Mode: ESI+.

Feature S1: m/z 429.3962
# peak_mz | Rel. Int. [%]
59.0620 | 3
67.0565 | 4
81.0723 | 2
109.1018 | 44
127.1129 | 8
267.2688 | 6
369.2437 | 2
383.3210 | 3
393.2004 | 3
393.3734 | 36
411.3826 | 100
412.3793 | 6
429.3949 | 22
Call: Ion C26H53O4+, likely [M+H]+ of C26H52O4; structure open. Likely class: Fatty Acyls. Observed at 4.6 min.
Peak assignments: 429.3949 precursor; 411.3826 C26H51O3+; 393.3734 C26H49O2+; 267.2688 C18H35O+; 109.1018 C8H13+

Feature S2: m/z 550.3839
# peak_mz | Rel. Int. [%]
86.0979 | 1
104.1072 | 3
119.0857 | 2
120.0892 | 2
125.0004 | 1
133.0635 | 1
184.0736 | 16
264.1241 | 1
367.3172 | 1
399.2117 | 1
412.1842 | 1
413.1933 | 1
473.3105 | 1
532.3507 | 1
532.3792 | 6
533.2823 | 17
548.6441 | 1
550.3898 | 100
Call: lysophosphatidylcholine; LPC 20:1; C28H56NO7P; [M+H]+. Observed at 2.6 min.
Peak assignments: 550.3898 precursor; 264.1241 C14H18NO4+; 184.0736 C5H15NO4P+; 125.0004 C2H6O4P+; 119.0857 C9H11+; 104.1072 C5H14NO+

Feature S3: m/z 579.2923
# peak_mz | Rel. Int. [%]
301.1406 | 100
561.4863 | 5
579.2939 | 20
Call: The ion is C32H44NaO8+. Observed at 3.1 min.
Peak assignments: 579.2939 precursor; 301.1406 C16H22NaO4+

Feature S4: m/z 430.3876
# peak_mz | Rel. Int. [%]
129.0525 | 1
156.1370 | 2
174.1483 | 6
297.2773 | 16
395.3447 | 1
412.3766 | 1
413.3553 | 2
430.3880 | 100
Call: Ion C25H52NO4+, likely [M+H]+ of C25H51NO4; structure open. Likely class: Fatty Acyls. Observed at 4.0 min.
Peak assignments: 430.3880 precursor; 412.3766 C25H50NO3+; 297.2773 C19H37O2+; 174.1483 C9H20NO2+
Candidates for C25H51NO4 [M+H]+, with the chance of each: CCCCCCCCCCCCCCCC(=O)OC(C)CN(CC(C)O)CC(C)O (in silico) (17%); not listed (83%)

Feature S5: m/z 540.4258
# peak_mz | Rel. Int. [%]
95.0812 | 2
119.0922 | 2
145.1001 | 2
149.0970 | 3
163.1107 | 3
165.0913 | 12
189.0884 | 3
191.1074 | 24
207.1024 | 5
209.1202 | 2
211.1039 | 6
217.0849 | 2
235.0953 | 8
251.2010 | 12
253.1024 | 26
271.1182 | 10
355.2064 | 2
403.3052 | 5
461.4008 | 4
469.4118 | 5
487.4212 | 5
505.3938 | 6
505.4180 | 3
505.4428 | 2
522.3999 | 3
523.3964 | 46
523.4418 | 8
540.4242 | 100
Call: Ion formula probably C31H58NO6+. Observed at 3.5 min.
Peak assignments: 540.4242 precursor; 523.3964 C31H55O6+; 461.4008 C30H53O3+; 403.3052 C22H43O6+; 271.1182 C13H19O6+; 251.2010 C16H27O2+; 235.0953 C13H15O4+; 217.0849 C13H13O3+; 207.1024 C12H15O3+; 191.1074 C12H15O2+; 165.0913 C10H13O2+; 149.0970 C10H13O+

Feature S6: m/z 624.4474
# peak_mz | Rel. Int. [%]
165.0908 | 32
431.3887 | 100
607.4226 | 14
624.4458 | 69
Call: Ion C35H62NO8+, likely [M+NH4]+ of C35H58O8; structure open. Observed at 3.2 min.
Peak assignments: 624.4458 precursor; 607.4226 C35H59O8+; 431.3887 C29H51O2+; 165.0908 C10H13O2+
Candidates for C35H58O8 [M+NH4]+, with the chance of each: Cc1c(C)c2c(c(C)c1OC1OC(C(=O)O)C(O)C(O)C1O)CCC(C)(CCCC(C)CCCC(C)CCCC(C)C)O2 (in silico) (23%); not listed (77%)

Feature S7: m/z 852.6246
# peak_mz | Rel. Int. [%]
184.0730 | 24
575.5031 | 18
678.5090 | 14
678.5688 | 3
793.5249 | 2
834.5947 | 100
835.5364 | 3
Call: Unassigned. Observed at 5.4 min.

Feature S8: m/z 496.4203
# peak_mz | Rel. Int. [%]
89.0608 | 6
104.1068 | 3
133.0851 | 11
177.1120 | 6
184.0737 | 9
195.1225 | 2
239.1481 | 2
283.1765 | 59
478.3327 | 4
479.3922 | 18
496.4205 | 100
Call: Ion C26H58NO7+, likely [M+NH4]+ of C26H54O7; structure open. Likely class: Organooxygen compounds. Observed at 2.4 min.
Peak assignments: 496.4205 precursor; 479.3922 C26H55O7+; 283.1765 C12H27O7+
Candidates for C26H54O7 [M+NH4]+, with the chance of each: 3,6,9,12,15,18-Hexaoxadotriacontan-1-ol, CCCCCCCCCCCCCCOCCOCCOCCOCCOCCOCCO (48%); CCCCCCCCCCCCC(C)OCCOCCOCCOCCOCCOCCO (in silico) (5%); not listed (47%)

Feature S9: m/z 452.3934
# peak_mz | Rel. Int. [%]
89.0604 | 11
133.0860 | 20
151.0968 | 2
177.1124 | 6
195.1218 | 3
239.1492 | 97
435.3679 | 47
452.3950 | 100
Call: Ion C24H54NO6+, likely [M+NH4]+ of C24H50O6; structure open. Likely class: Organooxygen compounds. Observed at 2.5 min.
Peak assignments: 452.3950 precursor; 435.3679 C24H51O6+; 239.1492 C10H23O6+
Candidates for C24H50O6 [M+NH4]+, with the chance of each: CCCCCCCCCCCCCCOCCOCCOCCOCCOCCO (43%); CCCCCCCCCCCCC(C)OCCOCCOCCOCCOCCO (in silico) (5%); not listed (52%)

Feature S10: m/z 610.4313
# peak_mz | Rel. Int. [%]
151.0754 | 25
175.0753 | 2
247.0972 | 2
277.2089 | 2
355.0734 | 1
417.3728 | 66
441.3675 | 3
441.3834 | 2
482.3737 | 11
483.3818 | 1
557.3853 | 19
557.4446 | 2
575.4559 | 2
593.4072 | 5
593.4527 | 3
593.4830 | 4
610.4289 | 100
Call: Ion C34H60NO8+, likely [M+NH4]+ of C34H56O8; structure open. Likely class: Prenol lipids. Observed at 3.0 min.
Peak assignments: 610.4289 precursor; 593.4072 C34H57O8+; 557.3853 C34H53O6+; 482.3737 C32H50O3+•; 417.3728 C28H49O2+; 151.0754 C9H11O2+
Candidates for C34H56O8 [M+NH4]+, with the chance of each: Cc1c(OC2OC(C(=O)O)C(O)C(O)C2O)cc2c(c1C)OC(C)(CCCC(C)CCCC(C)CCCC(C)C)CC2 (in silico) (19%); not listed (81%)

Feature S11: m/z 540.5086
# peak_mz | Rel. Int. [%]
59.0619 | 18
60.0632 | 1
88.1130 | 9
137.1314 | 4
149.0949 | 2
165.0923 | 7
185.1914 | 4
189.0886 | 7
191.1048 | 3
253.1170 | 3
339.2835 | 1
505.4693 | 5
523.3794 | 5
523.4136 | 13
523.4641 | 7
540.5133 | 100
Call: Unknown. Observed at 5.5 min.

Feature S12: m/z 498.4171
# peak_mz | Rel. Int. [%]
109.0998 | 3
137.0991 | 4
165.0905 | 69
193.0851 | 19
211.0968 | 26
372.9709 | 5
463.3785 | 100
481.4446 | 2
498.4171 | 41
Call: Ion C29H56NO5+, likely [M+NH4]+ of C29H52O5; structure open. Observed at 5.5 min.
Peak assignments: 498.4171 precursor; 463.3785 C29H51O4+; 211.0968 C11H15O4+; 193.0851 C11H13O3+; 165.0905 C10H13O2+

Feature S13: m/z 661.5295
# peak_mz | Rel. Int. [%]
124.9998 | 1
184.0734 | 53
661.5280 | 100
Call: [M+H]+ of SM 31:1;O2, C36H73N2O6P (rule-based lipid annotation). Observed at 4.7 min.
Peak assignments: 661.5280 precursor; 184.0734 C5H15NO4P+

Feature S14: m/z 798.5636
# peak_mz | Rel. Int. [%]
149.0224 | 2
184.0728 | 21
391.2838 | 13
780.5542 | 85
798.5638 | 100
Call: Ion C44H81NO9P+, likely [M+H]+ of C44H80NO9P; structure open. Observed at 5.0 min.
Peak assignments: 798.5638 precursor; 780.5542 C44H79NO8P+; 391.2838 C24H39O4+; 184.0728 C5H15NO4P+

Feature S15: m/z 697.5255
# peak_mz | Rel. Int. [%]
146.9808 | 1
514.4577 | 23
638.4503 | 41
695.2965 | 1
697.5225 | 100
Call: Lipid SM 32:1;O2 (C37H75N2O6P, [M+Na]+); chains and positions are not fixed. Observed at 5.1 min.
Peak assignments: 697.5225 precursor; 638.4503 C34H66NNaO6P+; 514.4577 C32H61NNaO2+

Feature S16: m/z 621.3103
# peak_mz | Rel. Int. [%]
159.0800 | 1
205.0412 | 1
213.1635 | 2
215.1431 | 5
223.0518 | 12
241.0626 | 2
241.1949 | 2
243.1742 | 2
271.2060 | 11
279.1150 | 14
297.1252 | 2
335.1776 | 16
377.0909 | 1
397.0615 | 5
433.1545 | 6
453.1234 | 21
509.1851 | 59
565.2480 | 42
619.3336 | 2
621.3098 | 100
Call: Ion C33H51O7P2+, likely [M+H]+ of C33H50O7P2; structure open. Likely class: Benzene and substituted derivatives. Observed at 4.7 min.
Peak assignments: 621.3098 precursor; 565.2480 C29H43O7P2+; 509.1851 C25H35O7P2+; 453.1234 C21H27O7P2+; 433.1545 C19H31O7P2+; 397.0615 C17H19O7P2+; 279.1150 C15H20O3P+; 271.2060 C19H27O+; 223.0518 C11H12O3P+; 215.1431 C15H19O+
Candidates for C33H50O7P2 [M+H]+, with the chance of each: CC(C)(C)c1ccc(OP2OCC3(CO2)COP(=O)(Oc2ccc(C(C)(C)C)cc2C(C)(C)C)OC3)c(C(C)(C)C)c1 (30%); CC(C)(C)c1ccc(OP2(=O)OCC3(CO2)COP(=O)(c2ccc(C(C)(C)C)cc2C(C)(C)C)OC3)c(C(C)(C)C)c1 (in silico) (4%); not listed (66%)

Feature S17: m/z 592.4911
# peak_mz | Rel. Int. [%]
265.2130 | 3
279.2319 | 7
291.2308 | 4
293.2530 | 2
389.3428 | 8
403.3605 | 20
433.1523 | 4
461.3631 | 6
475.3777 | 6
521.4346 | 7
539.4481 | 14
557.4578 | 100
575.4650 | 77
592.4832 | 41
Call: Ion C36H66NO5+, likely [M+NH4]+ of C36H62O5; structure open. Observed at 2.7 min.
Peak assignments: 575.4650 C36H63O5+; 557.4578 C36H61O4+; 539.4481 C36H59O3+; 521.4346 C36H57O2+; 475.3777 C30H51O4+; 461.3631 C29H49O4+; 389.3428 C26H45O2+; 279.2319 C18H31O2+

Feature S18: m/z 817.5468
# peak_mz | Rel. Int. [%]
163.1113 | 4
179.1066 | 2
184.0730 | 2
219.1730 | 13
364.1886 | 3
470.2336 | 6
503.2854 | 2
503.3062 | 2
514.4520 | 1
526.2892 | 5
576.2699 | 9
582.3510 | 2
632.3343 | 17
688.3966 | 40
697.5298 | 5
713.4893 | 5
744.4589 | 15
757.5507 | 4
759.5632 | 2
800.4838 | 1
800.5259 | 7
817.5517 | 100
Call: Unassigned. Observed at 5.1 min.

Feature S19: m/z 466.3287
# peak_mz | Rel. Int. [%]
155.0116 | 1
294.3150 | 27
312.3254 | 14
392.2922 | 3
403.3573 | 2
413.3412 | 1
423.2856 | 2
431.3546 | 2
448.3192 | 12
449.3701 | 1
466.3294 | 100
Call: Ion C23H49NO6P+, likely [M+H]+ of C23H48NO6P; structure open. Likely class: Glycerophospholipids. Observed at 2.9 min.
Peak assignments: 466.3294 precursor; 448.3192 C23H47NO5P+; 423.2856 C21H44O6P+; 392.2922 C20H43NO4P+; 312.3254 C20H42NO+; 294.3150 C20H40N+

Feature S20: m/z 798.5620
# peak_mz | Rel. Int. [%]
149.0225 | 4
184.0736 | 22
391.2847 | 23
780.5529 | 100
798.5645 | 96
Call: Ion C44H81NO9P+, likely [M+H]+ of C44H80NO9P; structure open. Observed at 4.6 min.
Peak assignments: 798.5645 precursor; 780.5529 C44H79NO8P+; 391.2847 C24H39O4+; 184.0736 C5H15NO4P+

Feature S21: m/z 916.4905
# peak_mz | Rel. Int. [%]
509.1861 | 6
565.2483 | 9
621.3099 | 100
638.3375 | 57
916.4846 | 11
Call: No confident match or formula. Observed at 4.7 min.

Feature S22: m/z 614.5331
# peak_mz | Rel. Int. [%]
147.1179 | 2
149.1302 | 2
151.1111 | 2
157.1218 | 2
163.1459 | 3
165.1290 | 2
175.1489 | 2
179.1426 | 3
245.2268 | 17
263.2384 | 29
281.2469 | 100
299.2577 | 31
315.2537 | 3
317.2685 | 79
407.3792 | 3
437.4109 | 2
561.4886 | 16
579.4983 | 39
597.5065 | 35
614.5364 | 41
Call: Ion C36H72NO6+, likely [M+NH4]+ of C36H68O6; structure open. Observed at 2.8 min.
Peak assignments: 614.5364 precursor; 597.5065 C36H69O6+; 579.4983 C36H67O5+; 561.4886 C36H65O4+; 317.2685 C18H37O4+; 299.2577 C18H35O3+; 281.2469 C18H33O2+; 245.2268 C18H29+

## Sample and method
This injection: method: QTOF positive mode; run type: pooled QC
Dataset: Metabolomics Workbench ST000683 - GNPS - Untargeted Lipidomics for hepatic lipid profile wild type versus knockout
